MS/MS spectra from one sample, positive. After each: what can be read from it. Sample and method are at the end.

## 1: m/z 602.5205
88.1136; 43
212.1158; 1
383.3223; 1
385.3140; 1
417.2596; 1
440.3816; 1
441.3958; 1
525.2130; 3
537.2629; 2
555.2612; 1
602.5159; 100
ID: No annotation. tR 16.1 min.

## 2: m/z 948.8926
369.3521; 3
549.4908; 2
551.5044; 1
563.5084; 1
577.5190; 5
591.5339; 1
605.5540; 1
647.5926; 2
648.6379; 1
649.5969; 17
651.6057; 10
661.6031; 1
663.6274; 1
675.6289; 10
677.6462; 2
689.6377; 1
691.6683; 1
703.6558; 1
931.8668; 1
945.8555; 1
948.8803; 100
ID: [M+NH4]+ of TG 57:1, C60H114O6 (rule-based lipid annotation). tR 11.4 min.
Peaks: 931.8668: C60H115O6+; 677.6462: C44H85O4+; 675.6289: C44H83O4+; 663.6274: C43H83O4+; 591.5339: C38H71O4+; 577.5190: C37H69O4+; 563.5084: C36H67O4+; 551.5044: C35H67O4+; 549.4908: C35H65O4+; 369.3521: C27H45+

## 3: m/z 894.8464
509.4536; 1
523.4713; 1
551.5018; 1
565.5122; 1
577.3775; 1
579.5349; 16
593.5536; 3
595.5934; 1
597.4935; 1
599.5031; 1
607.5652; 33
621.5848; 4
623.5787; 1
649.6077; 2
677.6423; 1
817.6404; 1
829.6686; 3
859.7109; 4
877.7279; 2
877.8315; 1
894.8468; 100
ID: [M+NH4]+ of TG 53:0, C56H108O6 (rule-based lipid annotation). Only the total of carbons and double bonds is known. tR 11.1 min.
Peaks: 894.8468: C56H112NO6+ (precursor); 621.5848: C40H77O4+; 607.5652: C39H75O4+; 593.5536: C38H73O4+; 579.5349: C37H71O4+

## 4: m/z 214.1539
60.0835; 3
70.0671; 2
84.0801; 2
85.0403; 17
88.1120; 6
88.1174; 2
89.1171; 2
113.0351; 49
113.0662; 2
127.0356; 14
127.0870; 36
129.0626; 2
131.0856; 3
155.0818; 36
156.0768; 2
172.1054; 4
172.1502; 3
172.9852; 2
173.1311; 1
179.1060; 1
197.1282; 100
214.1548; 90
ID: Best ion formula, uncertain: C10H20N3O2+. tR 17.8 min.
Peaks: 214.1548: C10H20N3O2+ (precursor); 197.1282: C10H17N2O2+; 155.0818: C7H11N2O2+; 127.0870: C6H11N2O+; 113.0351: C4H5N2O2+; 88.1120: C5H14N+; 85.0403: C3H5N2O+

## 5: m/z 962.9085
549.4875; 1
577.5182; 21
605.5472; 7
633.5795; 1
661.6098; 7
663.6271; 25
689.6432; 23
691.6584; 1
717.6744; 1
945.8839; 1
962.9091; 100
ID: Lipid: TG 58:1 (C61H116O6, [M+NH4]+). tR 11.5 min.
Peaks: 962.9091: C61H120NO6+ (precursor); 691.6584: C45H87O4+; 689.6432: C45H85O4+; 663.6271: C43H83O4+; 577.5182: C37H69O4+; 549.4875: C35H65O4+

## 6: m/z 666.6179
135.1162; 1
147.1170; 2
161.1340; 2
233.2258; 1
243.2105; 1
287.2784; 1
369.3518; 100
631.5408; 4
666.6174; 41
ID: CE 18:2, C45H76O2, [M+NH4]+; cholesteryl ester by its class-specific fragments. The chain is known only by its carbons and double bonds. tR 14.3 min.
Peaks: 666.6174: C45H80NO2+ (precursor); 369.3518: C27H45+

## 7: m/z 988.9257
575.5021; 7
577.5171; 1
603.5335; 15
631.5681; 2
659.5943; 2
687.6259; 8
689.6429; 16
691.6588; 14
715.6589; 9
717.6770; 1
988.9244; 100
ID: Lipid: TG 60:2 (C63H118O6, [M+NH4]+). Sum composition; the individual chains are not resolved. tR 11.6 min.
Peaks: 988.9244: C63H122NO6+ (precursor); 717.6770: C47H89O4+; 715.6589: C47H87O4+; 691.6588: C45H87O4+; 689.6429: C45H85O4+; 687.6259: C45H83O4+; 659.5943: C43H79O4+; 631.5681: C41H75O4+; 603.5335: C39H71O4+; 577.5171: C37H69O4+; 575.5021: C37H67O4+

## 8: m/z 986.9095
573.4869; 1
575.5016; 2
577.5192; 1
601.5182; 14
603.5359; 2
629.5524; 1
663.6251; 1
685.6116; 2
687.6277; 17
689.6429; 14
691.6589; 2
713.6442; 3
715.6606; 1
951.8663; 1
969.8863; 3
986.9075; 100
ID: [M+NH4]+ of TG 60:3, C63H116O6 (rule-based lipid annotation). Sum composition; the individual chains are not resolved. tR 11.4 min.
Peaks: 986.9075: C63H120NO6+ (precursor); 969.8863: C63H117O6+; 715.6606: C47H87O4+; 713.6442: C47H85O4+; 691.6589: C45H87O4+; 689.6429: C45H85O4+; 687.6277: C45H83O4+; 685.6116: C45H81O4+; 603.5359: C39H71O4+; 601.5182: C39H69O4+; 577.5192: C37H69O4+; 575.5016: C37H67O4+; 573.4869: C37H65O4+

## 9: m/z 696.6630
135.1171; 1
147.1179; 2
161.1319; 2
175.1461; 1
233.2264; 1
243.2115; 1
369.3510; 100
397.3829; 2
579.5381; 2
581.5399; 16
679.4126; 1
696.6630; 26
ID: Fragments are those of a cholesteryl ester. Mass fits CE 20:1, C47H82O2, as [M+NH4]+. The chain is known only by its carbons and double bonds. tR 11.2 min.
Peaks: 696.6630: C47H86NO2+ (precursor); 369.3510: C27H45+

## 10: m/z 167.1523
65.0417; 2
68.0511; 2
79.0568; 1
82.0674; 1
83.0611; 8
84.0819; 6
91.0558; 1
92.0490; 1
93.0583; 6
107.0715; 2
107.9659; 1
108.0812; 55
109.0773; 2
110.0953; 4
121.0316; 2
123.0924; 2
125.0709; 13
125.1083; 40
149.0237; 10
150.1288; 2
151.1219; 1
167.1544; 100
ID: Composition C10H19N2+; not identified further. tR 15.9 min.
Peaks: 167.1544: C10H19N2+ (precursor); 125.1083: C7H13N2+; 108.0812: C7H10N+; 93.0583: C6H7N+•; 84.0819: C5H10N+; 83.0611: C4H7N2+

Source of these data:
Run type: pooled QC
Method: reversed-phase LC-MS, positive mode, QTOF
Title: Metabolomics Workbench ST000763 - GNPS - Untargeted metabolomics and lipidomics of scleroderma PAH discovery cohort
